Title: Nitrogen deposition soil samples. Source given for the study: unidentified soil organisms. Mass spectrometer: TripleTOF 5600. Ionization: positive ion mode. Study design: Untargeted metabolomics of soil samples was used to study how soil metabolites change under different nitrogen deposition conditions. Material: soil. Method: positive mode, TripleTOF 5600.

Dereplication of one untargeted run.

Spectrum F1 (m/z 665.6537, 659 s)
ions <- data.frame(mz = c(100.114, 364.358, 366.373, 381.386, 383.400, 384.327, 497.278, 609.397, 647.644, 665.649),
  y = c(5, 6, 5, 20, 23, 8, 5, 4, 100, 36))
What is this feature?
C42H85N2O3+; most likely C42H84N2O3 as [M+H]+. No structure assigned. Class: Fatty Acyls.
Ranked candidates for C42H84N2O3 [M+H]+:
CCCCCCCCCCCCCCCCCC(=O)NCCCCCCNC(=O)CCCCCCCCCCC(O)CCCCCC (in silico): 0.16
CCCCCCCCCCCCCCCCCC(=O)NCCCCCCNC(=O)CC(O)CCCCCCCCCCCCCCC (in silico): 0.04
not listed: 0.80
Peaks:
100.114: C6H14N+
364.358: C24H46NO+
366.373: C24H48NO+
381.386: C24H49N2O+
383.400: C24H51N2O+
647.644: C42H83N2O2+ (loss of H2O)

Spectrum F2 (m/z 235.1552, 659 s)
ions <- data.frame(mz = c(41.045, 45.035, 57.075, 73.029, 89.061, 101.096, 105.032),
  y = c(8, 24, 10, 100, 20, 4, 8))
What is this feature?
C11H23O5+; most likely C11H22O5 as [M+H]+. No structure assigned.
Ranked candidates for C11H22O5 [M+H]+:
2-[2-(2-butoxyethoxy)ethoxy]ethyl formate, CCCCOCCOCCOCCOC=O: 0.29
not listed: 0.71
Peaks:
45.035: C2H5O+ (loss of C9H18O4)
73.029: C3H5O2+ (loss of C8H18O3)
89.061: C4H9O2+ (loss of C7H14O3)

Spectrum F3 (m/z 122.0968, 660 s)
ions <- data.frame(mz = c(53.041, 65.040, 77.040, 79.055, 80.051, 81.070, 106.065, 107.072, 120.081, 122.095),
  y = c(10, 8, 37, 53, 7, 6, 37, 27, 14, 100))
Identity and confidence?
C8H12N+; most likely C8H11N as [M+H]+. No structure assigned.
Ranked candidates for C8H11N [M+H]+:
2,4,6-Trimethylpyridine, Cc1cc(C)nc(C)c1: 0.28
2,3,6-trimethylpyridine, Cc1ccc(C)c(C)n1: 0.06
2,3,5-Trimethylpyridine, Cc1cnc(C)c(C)c1: 0.04
not listed: 0.62
Peaks:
65.040: C5H5+ (loss of C3H7N)
77.040: C6H5+ (loss of C2H7N)
79.055: C6H7+ (loss of C2H5N)
80.051: C5H6N+ (loss of C3H6)
81.070: C6H9+ (loss of C2H3N)
106.065: C7H8N+ (loss of CH4)
122.095: precursor

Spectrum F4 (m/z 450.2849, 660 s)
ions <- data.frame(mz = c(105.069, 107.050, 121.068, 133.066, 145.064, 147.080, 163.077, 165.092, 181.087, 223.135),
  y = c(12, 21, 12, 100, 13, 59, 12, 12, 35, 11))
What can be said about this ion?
C25H40NO6+; most likely C25H36O6 as [M+NH4]+. No structure assigned.
Peaks:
105.069: C8H9+
107.050: C7H7O+
133.066: C9H9O+
145.064: C10H9O+
147.080: C10H11O+
163.077: C10H11O2+
165.092: C10H13O2+
181.087: C10H13O3+
223.135: C13H19O3+

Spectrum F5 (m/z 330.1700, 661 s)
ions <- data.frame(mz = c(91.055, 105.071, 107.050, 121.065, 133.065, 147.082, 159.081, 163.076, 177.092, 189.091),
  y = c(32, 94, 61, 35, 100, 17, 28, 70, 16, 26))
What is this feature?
Tentative: 2,2`-{Methylenebis[(4,1-phenylene)oxymethylene]}bis(oxirane) (C19H20O4, [M+NH4]+), c1cc(OCC2CO2)ccc1Cc1ccc(OCC2CO2)cc1, or a close isomer.
Peaks:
91.055: C7H7+
107.050: C7H7O+
121.065: C8H9O+
133.065: C9H9O+ (loss of C10H15NO3)
147.082: C10H11O+ (loss of C9H13NO3)
159.081: C11H11O+ (loss of C8H13NO3)
163.076: C10H11O2+ (loss of C9H13NO2)
189.091: C12H13O2+ (loss of C7H11NO2)

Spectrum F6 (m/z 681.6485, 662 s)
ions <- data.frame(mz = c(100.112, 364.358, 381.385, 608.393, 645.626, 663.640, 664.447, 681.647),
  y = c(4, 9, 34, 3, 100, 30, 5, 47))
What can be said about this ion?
C42H85N2O4+; most likely C42H84N2O4 as [M+H]+. No structure assigned.
Ranked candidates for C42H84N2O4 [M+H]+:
CCCCCCC(O)CCCCCCCCCCC(=O)NCCCCCCNC(=O)CCCCCCCCCCC(O)CCCCCC: 0.46
CCCCCCCCC(O)CCCCCCCCC(=O)NCCCCCCNC(=O)CCCCCCCCC(O)CCCCCCCC: 0.05
not listed: 0.49
Peaks:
100.112: C6H14N+
364.358: C24H46NO+
381.385: C24H49N2O+
645.626: C42H81N2O2+ (loss of 2 H2O)
663.640: C42H83N2O3+ (loss of H2O)
681.647: precursor

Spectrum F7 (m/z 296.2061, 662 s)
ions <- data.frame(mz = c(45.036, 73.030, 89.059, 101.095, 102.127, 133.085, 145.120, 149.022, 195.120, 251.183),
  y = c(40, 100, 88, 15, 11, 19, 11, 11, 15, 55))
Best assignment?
C13H30NO6+; most likely C13H26O6 as [M+NH4]+. No structure assigned.
Ranked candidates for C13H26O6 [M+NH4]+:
CCCCOCCOCCOCCOCCOC=O (in silico): 0.22
not listed: 0.78
Peaks:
73.030: C3H5O2+
89.059: C4H9O2+
101.095: C6H13O+ (loss of C7H17NO5)
133.085: C6H13O3+ (loss of C7H17NO3)

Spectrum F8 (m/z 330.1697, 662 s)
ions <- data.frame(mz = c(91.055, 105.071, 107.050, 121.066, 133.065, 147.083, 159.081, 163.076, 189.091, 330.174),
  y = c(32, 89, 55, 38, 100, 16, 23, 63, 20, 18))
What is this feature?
C19H20O4, [M+NH4]+: 2,2`-{Methylenebis[(4,1-phenylene)oxymethylene]}bis(oxirane) or an isomer (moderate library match). c1cc(OCC2CO2)ccc1Cc1ccc(OCC2CO2)cc1.
Peaks:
91.055: C7H7+
107.050: C7H7O+
121.066: C8H9O+
133.065: C9H9O+ (loss of C10H15NO3)
159.081: C11H11O+ (loss of C8H13NO3)
163.076: C10H11O2+ (loss of C9H13NO2)
189.091: C12H13O2+ (loss of C7H11NO2)
330.174: precursor

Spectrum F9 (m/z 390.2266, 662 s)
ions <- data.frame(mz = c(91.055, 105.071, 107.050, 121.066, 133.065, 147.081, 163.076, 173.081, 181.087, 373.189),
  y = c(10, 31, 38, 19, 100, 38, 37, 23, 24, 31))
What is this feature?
The ion is C22H32NO5+.
Peaks:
91.055: C7H7+
105.071: C8H9+
107.050: C7H7O+
121.066: C8H9O+
133.065: C9H9O+
147.081: C10H11O+
163.076: C10H11O2+
173.081: C8H13O4+
181.087: C10H13O3+

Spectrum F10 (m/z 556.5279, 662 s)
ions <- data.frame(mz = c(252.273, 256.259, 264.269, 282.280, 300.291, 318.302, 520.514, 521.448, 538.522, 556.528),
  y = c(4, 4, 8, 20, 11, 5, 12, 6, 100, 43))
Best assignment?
The ion is C34H70NO4+.
Peaks:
264.269: C18H34N+
282.280: C18H36NO+
300.291: C18H38NO2+
318.302: C18H40NO3+
520.514: C34H66NO2+ (loss of 2 H2O)
538.522: C34H68NO3+ (loss of H2O)
556.528: precursor

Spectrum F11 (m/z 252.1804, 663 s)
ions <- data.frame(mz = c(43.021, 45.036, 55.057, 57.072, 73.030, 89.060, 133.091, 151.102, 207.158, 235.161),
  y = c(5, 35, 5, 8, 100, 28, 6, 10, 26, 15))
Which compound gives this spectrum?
The ion is C11H26NO5+. This ion alone may not settle the call.
Peaks:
73.030: C3H5O2+ (loss of C8H21NO3)
89.060: C4H9O2+ (loss of C7H17NO3)
207.158: C10H23O4+ (loss of CH3NO)

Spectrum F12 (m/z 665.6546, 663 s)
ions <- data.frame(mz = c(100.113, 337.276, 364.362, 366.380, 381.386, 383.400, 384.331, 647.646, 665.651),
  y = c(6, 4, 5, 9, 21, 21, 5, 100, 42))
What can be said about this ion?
C42H85N2O3+; most likely C42H84N2O3 as [M+H]+. No structure assigned. Class: Fatty Acyls.
Ranked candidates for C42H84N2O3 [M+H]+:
CCCCCCCCCCCCCCCCCC(=O)NCCCCCCNC(=O)CCCCCCCCCCC(O)CCCCCC (in silico): 0.16
CCCCCCCCCCCCCCCCCC(=O)NCCCCCCNC(=O)CC(O)CCCCCCCCCCCCCCC (in silico): 0.04
not listed: 0.80
Peaks:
100.113: C6H14N+
364.362: C24H46NO+
381.386: C24H49N2O+
383.400: C24H51N2O+
647.646: C42H83N2O2+ (loss of H2O)
665.651: precursor

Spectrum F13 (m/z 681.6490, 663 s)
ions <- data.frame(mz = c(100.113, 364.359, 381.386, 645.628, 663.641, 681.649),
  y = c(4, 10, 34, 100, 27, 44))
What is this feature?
C42H85N2O4+; most likely C42H84N2O4 as [M+H]+. No structure assigned.
Ranked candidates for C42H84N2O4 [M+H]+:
CCCCCCC(O)CCCCCCCCCCC(=O)NCCCCCCNC(=O)CCCCCCCCCCC(O)CCCCCC: 0.46
CCCCCCCCC(O)CCCCCCCCC(=O)NCCCCCCNC(=O)CCCCCCCCC(O)CCCCCCCC: 0.05
not listed: 0.49
Peaks:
100.113: C6H14N+
364.359: C24H46NO+
381.386: C24H49N2O+
645.628: C42H81N2O2+ (loss of 2 H2O)
663.641: C42H83N2O3+ (loss of H2O)
681.649: precursor

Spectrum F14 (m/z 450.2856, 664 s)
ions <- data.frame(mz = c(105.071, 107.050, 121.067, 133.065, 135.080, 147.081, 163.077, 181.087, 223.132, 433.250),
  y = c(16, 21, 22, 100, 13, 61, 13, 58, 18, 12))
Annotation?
C25H40NO6+; most likely C25H36O6 as [M+NH4]+. No structure assigned.
Peaks:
105.071: C8H9+
107.050: C7H7O+
133.065: C9H9O+
135.080: C9H11O+
147.081: C10H11O+
163.077: C10H11O2+
181.087: C10H13O3+
223.132: C13H19O3+

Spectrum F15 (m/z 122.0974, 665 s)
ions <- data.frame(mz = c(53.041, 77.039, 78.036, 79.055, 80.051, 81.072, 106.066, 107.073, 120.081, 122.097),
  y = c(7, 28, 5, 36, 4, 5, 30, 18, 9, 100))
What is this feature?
C8H12N+; most likely C8H11N as [M+H]+. No structure assigned.
Ranked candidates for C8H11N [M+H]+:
2,4,6-Trimethylpyridine, Cc1cc(C)nc(C)c1: 0.28
2,3,6-trimethylpyridine, Cc1ccc(C)c(C)n1: 0.06
2,3,5-Trimethylpyridine, Cc1cnc(C)c(C)c1: 0.04
not listed: 0.62
Peaks:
77.039: C6H5+ (loss of C2H7N)
79.055: C6H7+ (loss of C2H5N)
80.051: C5H6N+ (loss of C3H6)
106.066: C7H8N+ (loss of CH4)
122.097: precursor

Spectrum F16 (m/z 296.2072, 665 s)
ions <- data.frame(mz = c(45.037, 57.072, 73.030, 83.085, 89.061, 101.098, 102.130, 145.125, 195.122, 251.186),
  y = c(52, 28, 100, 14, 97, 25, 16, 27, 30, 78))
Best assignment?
C13H30NO6+; most likely C13H26O6 as [M+NH4]+. No structure assigned.
Ranked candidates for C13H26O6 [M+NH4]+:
CCCCOCCOCCOCCOCCOC=O (in silico): 0.22
not listed: 0.78
Peaks:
73.030: C3H5O2+
83.085: C6H11+
89.061: C4H9O2+
101.098: C6H13O+ (loss of C7H17NO5)
195.122: C8H19O5+ (loss of C5H11NO)
251.186: C12H27O5+ (loss of CH3NO)

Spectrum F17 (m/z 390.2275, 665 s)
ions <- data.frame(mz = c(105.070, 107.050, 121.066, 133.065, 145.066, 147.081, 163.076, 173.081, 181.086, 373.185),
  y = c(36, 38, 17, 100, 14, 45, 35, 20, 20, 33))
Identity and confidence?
The ion is C22H32NO5+.
Peaks:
105.070: C8H9+
107.050: C7H7O+
121.066: C8H9O+
133.065: C9H9O+
145.066: C10H9O+
147.081: C10H11O+
163.076: C10H11O2+
173.081: C8H13O4+
181.086: C10H13O3+

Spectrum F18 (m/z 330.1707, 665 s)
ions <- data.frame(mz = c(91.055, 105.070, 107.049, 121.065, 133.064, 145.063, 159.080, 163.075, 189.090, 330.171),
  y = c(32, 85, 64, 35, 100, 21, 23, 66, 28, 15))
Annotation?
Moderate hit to 2,2`-{Methylenebis[(4,1-phenylene)oxymethylene]}bis(oxirane), c1cc(OCC2CO2)ccc1Cc1ccc(OCC2CO2)cc1; C19H20O4 as [M+NH4]+. The formula is firmer than the structure.
Peaks:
91.055: C7H7+
107.049: C7H7O+
121.065: C8H9O+
133.064: C9H9O+ (loss of C10H15NO3)
159.080: C11H11O+ (loss of C8H13NO3)
163.075: C10H11O2+ (loss of C9H13NO2)
189.090: C12H13O2+ (loss of C7H11NO2)
330.171: precursor

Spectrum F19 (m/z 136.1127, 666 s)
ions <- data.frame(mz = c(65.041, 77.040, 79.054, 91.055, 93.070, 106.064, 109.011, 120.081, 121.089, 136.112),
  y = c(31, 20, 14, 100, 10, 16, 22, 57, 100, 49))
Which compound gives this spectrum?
The ion is C9H14N+.
Peaks:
77.040: C6H5+ (loss of C3H9N)
79.054: C6H7+ (loss of C3H7N)
91.055: C7H7+ (loss of C2H7N)
93.070: C7H9+ (loss of C2H5N)
106.064: C7H8N+ (loss of C2H6)
120.081: C8H10N+ (loss of CH4)
136.112: precursor

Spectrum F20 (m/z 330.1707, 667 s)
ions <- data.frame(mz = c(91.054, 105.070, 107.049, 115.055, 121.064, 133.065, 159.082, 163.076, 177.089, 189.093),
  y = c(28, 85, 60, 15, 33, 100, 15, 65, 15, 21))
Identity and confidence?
Level 3: C19H20O4 | [M+NH4]+ | 2,2`-{Methylenebis[(4,1-phenylene)oxymethylene]}bis(oxirane) or isomer | c1cc(OCC2CO2)ccc1Cc1ccc(OCC2CO2)cc1.
Peaks:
91.054: C7H7+
107.049: C7H7O+
115.055: C9H7+
121.064: C8H9O+
133.065: C9H9O+ (loss of C10H15NO3)
159.082: C11H11O+ (loss of C8H13NO3)
163.076: C10H11O2+ (loss of C9H13NO2)
189.093: C12H13O2+ (loss of C7H11NO2)

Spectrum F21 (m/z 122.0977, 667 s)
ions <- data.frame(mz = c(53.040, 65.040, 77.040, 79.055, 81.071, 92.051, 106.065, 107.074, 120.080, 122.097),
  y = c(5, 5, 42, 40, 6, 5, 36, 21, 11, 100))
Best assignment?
C8H12N+; most likely C8H11N as [M+H]+. No structure assigned.
Ranked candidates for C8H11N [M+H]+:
2,4,6-Trimethylpyridine, Cc1cc(C)nc(C)c1: 0.28
2,3,6-trimethylpyridine, Cc1ccc(C)c(C)n1: 0.06
2,3,5-Trimethylpyridine, Cc1cnc(C)c(C)c1: 0.04
not listed: 0.62
Peaks:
53.040: C4H5+ (loss of C4H7N)
65.040: C5H5+ (loss of C3H7N)
77.040: C6H5+ (loss of C2H7N)
79.055: C6H7+ (loss of C2H5N)
81.071: C6H9+ (loss of C2H3N)
92.051: C6H6N+ (loss of C2H6)
106.065: C7H8N+ (loss of CH4)
122.097: precursor

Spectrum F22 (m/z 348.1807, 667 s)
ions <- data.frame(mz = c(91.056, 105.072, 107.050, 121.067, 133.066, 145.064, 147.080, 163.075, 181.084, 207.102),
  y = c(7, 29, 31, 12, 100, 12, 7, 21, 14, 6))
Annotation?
The ion is C19H26NO5+.
Peaks:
91.056: C7H7+
105.072: C8H9+
107.050: C7H7O+
133.066: C9H9O+
145.064: C10H9O+
147.080: C10H11O+
163.075: C10H11O2+ (loss of C9H15NO3)
207.102: C12H15O3+ (loss of C7H11NO2)

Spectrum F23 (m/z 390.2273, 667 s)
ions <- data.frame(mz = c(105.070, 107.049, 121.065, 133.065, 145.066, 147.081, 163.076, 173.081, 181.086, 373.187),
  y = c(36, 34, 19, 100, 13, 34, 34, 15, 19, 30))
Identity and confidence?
The ion is C22H32NO5+.
Peaks:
105.070: C8H9+
107.049: C7H7O+
121.065: C8H9O+
133.065: C9H9O+
145.066: C10H9O+
147.081: C10H11O+
163.076: C10H11O2+
173.081: C8H13O4+
181.086: C10H13O3+

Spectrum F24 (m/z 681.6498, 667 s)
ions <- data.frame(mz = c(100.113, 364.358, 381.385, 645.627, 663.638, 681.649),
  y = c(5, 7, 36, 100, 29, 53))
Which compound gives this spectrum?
C42H85N2O4+; most likely C42H84N2O4 as [M+H]+. No structure assigned.
Ranked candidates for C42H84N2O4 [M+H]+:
CCCCCCC(O)CCCCCCCCCCC(=O)NCCCCCCNC(=O)CCCCCCCCCCC(O)CCCCCC: 0.46
CCCCCCCCC(O)CCCCCCCCC(=O)NCCCCCCNC(=O)CCCCCCCCC(O)CCCCCCCC: 0.05
not listed: 0.49
Peaks:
100.113: C6H14N+
364.358: C24H46NO+
381.385: C24H49N2O+
645.627: C42H81N2O2+ (loss of 2 H2O)
663.638: C42H83N2O3+ (loss of H2O)
681.649: precursor

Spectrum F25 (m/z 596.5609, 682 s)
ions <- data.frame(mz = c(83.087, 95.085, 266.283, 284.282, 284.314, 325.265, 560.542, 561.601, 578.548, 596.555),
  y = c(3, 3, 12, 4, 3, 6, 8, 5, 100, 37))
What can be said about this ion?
C37H74NO4+; most likely C37H73NO4 as [M+H]+. No structure assigned. Class: Sphingolipids.
Peaks:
266.283: C18H36N+
560.542: C37H70NO2+ (loss of 2 H2O)
578.548: C37H72NO3+ (loss of H2O)

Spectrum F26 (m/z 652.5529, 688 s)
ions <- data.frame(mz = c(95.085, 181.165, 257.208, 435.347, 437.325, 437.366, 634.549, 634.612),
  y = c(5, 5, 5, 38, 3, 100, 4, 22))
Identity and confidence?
Lipid: TG 36:2 (C39H70O6, [M+NH4]+).
Peaks:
95.085: C7H11+
435.347: C27H47O4+
437.366: C27H49O4+

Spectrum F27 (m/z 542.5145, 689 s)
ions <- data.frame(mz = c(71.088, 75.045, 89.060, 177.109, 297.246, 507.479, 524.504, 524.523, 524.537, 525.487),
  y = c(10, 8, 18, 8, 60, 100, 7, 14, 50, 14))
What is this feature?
C33H68NO4+; most likely C33H64O4 as [M+NH4]+. No structure assigned.
Peaks:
75.045: C3H7O2+
507.479: C33H63O3+ (loss of H2O + NH3)
524.504: C33H66NO3+ (loss of H2O)
525.487: C33H65O4+ (loss of NH3)

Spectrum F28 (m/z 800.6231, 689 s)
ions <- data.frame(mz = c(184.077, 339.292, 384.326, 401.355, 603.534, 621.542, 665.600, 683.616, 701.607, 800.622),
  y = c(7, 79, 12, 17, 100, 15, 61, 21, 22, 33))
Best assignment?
Formula only (level 4): ion C45H86NO10+; adduct uncertain.
Peaks:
184.077: C12H10NO+
339.292: C21H39O3+
384.326: C26H42NO+
603.534: C39H71O4+ (loss of C6H15NO6)
621.542: C39H73O5+ (loss of C6H13NO5)
683.616: C42H83O6+ (loss of C3H3NO4)
800.622: precursor

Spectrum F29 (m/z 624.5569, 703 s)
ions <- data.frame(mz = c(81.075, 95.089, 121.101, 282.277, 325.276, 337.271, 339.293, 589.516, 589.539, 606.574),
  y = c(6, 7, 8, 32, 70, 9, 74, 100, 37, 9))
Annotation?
The ion is C38H74NO5+.
Peaks:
121.101: C9H13+
282.277: C18H36NO+
325.276: C20H37O3+
589.516: C38H69O4+ (loss of H2O + NH3)

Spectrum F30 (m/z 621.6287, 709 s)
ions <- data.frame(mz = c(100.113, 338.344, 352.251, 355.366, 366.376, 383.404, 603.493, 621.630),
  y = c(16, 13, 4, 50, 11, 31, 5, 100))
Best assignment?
C40H81N2O2+; most likely C40H80N2O2 as [M+H]+. No structure assigned. Class: Fatty Acyls.
Ranked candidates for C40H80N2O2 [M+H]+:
CCCCCCCCCCCCCCCCCC(=O)NCCCCCCNC(=O)CCCCCCCCCCCCCCC (in silico): 0.19
N-[(5R)-5-(hexadecanoylamino)hexyl]octadecanamide, CCCCCCCCCCCCCCCCCC(=O)NCCCCC(C)NC(=O)CCCCCCCCCCCCCCC: 0.07
N-[(2R)-6-(hexadecanoylamino)hexan-2-yl]octadecanamide, CCCCCCCCCCCCCCCCCC(=O)NC(C)CCCCNC(=O)CCCCCCCCCCCCCCC: 0.04
not listed: 0.70
Peaks:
100.113: C6H14N+
338.344: C22H44NO+
355.366: C22H47N2O+
366.376: C24H48NO+
383.404: C24H51N2O+
621.630: precursor
